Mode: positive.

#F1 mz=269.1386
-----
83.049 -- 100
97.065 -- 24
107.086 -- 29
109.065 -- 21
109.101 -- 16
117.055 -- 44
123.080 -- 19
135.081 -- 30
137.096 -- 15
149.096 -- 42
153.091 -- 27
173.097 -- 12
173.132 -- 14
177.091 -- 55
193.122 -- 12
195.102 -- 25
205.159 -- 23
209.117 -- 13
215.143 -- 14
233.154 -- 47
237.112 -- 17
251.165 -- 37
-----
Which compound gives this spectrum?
Ion formula C14H21O5+; adduct and structure open. Observed at 7.0 min.
Peak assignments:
- 83.049 C5H7O+
- 97.065 C6H9O+
- 107.086 C8H11+
- 109.065 C7H9O+
- 109.101 C8H13+
- 117.055 C5H9O3+
- 123.080 C8H11O+
- 135.081 C9H11O+
- 137.096 C9H13O+
- 149.096 C10H13O+
- 153.091 C9H13O2+
- 173.097 C12H13O+
- 173.132 C13H17+
- 177.091 C11H13O2+
- 193.122 C12H17O2+
- 195.102 C11H15O3+
- 209.117 C12H17O3+
- 237.112 C13H17O4+

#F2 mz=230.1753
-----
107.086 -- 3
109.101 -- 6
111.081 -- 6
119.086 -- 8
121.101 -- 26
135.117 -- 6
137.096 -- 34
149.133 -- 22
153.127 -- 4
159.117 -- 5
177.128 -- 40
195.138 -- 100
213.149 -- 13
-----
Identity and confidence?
C12H24NO3+; most likely C12H20O3 as [M+NH4]+. No structure assigned. Class: Lactones. Observed at 6.9 min.
Peak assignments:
- 109.101 C8H13+
- 111.081 C7H11O+
- 119.086 C9H11+
- 121.101 C9H13+
- 135.117 C10H15+
- 137.096 C9H13O+
- 149.133 C11H17+
- 159.117 C12H15+
- 177.128 C12H17O+
- 195.138 C12H19O2+
- 213.149 C12H21O3+

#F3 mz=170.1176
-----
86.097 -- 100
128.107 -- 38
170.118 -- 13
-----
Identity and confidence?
Ion formula C9H16NO2+; adduct and structure open. Possibly formed in the source. Observed at 7.0 min.
Peak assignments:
- 86.097 C5H12N+
- 128.107 C7H14NO+
- 170.118 precursor

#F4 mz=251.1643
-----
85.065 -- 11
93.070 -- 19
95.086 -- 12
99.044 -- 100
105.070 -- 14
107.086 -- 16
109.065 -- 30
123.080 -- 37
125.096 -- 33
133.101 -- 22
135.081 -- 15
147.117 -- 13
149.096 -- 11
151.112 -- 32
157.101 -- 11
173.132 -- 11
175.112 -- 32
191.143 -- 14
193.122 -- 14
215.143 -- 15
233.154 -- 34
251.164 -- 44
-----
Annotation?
Ion formula C15H23O3+; adduct and structure open. Observed at 6.9 min.
Peak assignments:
- 85.065 C5H9O+
- 93.070 C7H9+
- 95.086 C7H11+
- 99.044 C5H7O2+
- 105.070 C8H9+
- 107.086 C8H11+
- 109.065 C7H9O+
- 123.080 C8H11O+
- 125.096 C8H13O+
- 133.101 C10H13+
- 135.081 C9H11O+
- 147.117 C11H15+
- 149.096 C10H13O+
- 151.112 C10H15O+
- 157.101 C12H13+
- 173.132 C13H17+
- 175.112 C12H15O+
- 191.143 C13H19O+
- 193.122 C12H17O2+
- 215.143 C15H19O+
- 233.154 C15H21O2+
- 251.164 precursor

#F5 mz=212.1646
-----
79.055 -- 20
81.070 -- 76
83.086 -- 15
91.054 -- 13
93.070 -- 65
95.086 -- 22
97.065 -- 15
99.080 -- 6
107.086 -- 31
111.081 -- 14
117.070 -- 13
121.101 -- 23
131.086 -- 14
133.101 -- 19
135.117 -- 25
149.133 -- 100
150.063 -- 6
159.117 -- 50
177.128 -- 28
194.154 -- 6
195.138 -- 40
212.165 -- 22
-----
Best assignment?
Ion formula C12H22NO2+; adduct and structure open. Observed at 6.9 min.
Peak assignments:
- 79.055 C6H7+
- 81.070 C6H9+
- 83.086 C6H11+
- 91.054 C7H7+
- 93.070 C7H9+
- 95.086 C7H11+
- 97.065 C6H9O+
- 99.080 C6H11O+
- 107.086 C8H11+
- 111.081 C7H11O+
- 117.070 C9H9+
- 121.101 C9H13+
- 131.086 C10H11+
- 133.101 C10H13+
- 135.117 C10H15+
- 149.133 C11H17+
- 159.117 C12H15+
- 177.128 C12H17O+
- 194.154 C12H20NO+
- 195.138 C12H19O2+
- 212.165 precursor

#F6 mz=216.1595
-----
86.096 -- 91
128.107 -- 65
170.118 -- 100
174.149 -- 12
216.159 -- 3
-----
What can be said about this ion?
[M+H]+ of C11H21NO3: Ethyl 3-(N-butylacetamido)propionate, CCCCN(CCC(=O)OCC)C(C)=O. Class: Carboxylic acids and derivatives. Observed at 7.0 min.
Peak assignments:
- 86.096 C5H12N+
- 128.107 C7H14NO+
- 170.118 C9H16NO2+
- 174.149 C9H20NO2+
- 216.159 precursor
Chance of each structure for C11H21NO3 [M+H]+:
- Ethyl 3-(N-butylacetamido)propionate, CCCCN(CCC(=O)OCC)C(C)=O 0.96
- something else 0.04

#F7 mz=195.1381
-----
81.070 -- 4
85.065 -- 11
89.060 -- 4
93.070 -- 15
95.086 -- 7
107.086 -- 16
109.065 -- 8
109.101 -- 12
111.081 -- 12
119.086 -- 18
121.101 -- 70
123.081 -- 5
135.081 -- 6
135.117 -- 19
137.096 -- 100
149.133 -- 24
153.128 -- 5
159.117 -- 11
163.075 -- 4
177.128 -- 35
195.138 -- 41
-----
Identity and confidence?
Ion formula C12H19O2+; adduct and structure open. Observed at 7.0 min.
Peak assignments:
- 81.070 C6H9+
- 85.065 C5H9O+
- 93.070 C7H9+
- 95.086 C7H11+
- 107.086 C8H11+
- 109.065 C7H9O+
- 109.101 C8H13+
- 111.081 C7H11O+
- 119.086 C9H11+
- 121.101 C9H13+
- 123.081 C8H11O+
- 135.081 C9H11O+
- 135.117 C10H15+
- 137.096 C9H13O+
- 149.133 C11H17+
- 153.128 C10H17O+
- 159.117 C12H15+
- 177.128 C12H17O+
- 195.138 precursor

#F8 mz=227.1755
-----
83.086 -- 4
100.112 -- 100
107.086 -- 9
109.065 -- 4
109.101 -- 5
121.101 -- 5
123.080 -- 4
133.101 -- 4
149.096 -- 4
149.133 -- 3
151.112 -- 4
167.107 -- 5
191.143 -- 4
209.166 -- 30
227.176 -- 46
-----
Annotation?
Ion formula C12H23N2O2+; adduct and structure open. Observed at 7.1 min.
Peak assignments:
- 83.086 C6H11+
- 100.112 C6H14N+
- 107.086 C8H11+
- 109.065 C7H9O+
- 109.101 C8H13+
- 121.101 C9H13+
- 123.080 C8H11O+
- 133.101 C10H13+
- 149.096 C10H13O+
- 151.112 C10H15O+
- 167.107 C10H15O2+
- 227.176 precursor

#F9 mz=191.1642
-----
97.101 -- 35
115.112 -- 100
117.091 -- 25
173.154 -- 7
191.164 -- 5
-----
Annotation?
Ion formula C10H23O3+; adduct and structure open. Class: Organooxygen compounds. Observed at 7.0 min.
Peak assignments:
- 97.101 C7H13+
- 115.112 C7H15O+
- 117.091 C6H13O2+
- 173.154 C10H21O2+
- 191.164 precursor

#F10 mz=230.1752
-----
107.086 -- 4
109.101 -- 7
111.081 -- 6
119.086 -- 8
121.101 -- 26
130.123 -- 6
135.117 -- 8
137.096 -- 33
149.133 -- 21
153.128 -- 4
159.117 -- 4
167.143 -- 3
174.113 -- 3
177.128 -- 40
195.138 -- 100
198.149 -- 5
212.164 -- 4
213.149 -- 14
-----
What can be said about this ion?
Ion formula C12H24NO3+; adduct and structure open. Class: Lactones. Observed at 7.0 min.
Peak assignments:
- 107.086 C8H11+
- 109.101 C8H13+
- 111.081 C7H11O+
- 119.086 C9H11+
- 121.101 C9H13+
- 135.117 C10H15+
- 137.096 C9H13O+
- 149.133 C11H17+
- 153.128 C10H17O+
- 159.117 C12H15+
- 177.128 C12H17O+
- 195.138 C12H19O2+
- 198.149 C11H20NO2+
- 212.164 C12H22NO2+
- 213.149 C12H21O3+

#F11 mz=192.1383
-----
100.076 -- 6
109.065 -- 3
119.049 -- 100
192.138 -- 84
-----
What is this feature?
Ion formula C12H18NO+; adduct and structure open. Class: Benzene and substituted derivatives. Observed at 6.9 min.
Peak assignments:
- 100.076 C5H10NO+
- 119.049 C8H7O+
- 192.138 precursor

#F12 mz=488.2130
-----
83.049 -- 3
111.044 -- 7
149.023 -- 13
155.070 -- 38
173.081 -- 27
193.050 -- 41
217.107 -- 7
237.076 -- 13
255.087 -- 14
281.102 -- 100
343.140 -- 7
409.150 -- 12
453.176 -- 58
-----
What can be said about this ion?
C22H34NO11+; most likely C22H30O11 as [M+NH4]+. No structure assigned. Observed at 6.9 min.
Peak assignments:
- 111.044 C6H7O2+
- 149.023 C8H5O3+
- 155.070 C8H11O3+
- 173.081 C8H13O4+
- 193.050 C10H9O4+
- 217.107 C10H17O5+
- 237.076 C12H13O5+
- 255.087 C12H15O6+
- 281.102 C14H17O6+
- 343.140 C16H23O8+
- 409.150 C20H25O9+
- 453.176 C22H29O10+

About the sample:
Source given for the study: environmental samples
Mass spectrometer: Q Exactive
Study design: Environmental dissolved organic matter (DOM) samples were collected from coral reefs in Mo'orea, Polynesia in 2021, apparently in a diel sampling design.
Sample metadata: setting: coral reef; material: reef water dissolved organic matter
Dataset: Moorea2021 Diel PearlJam Recharge
Repository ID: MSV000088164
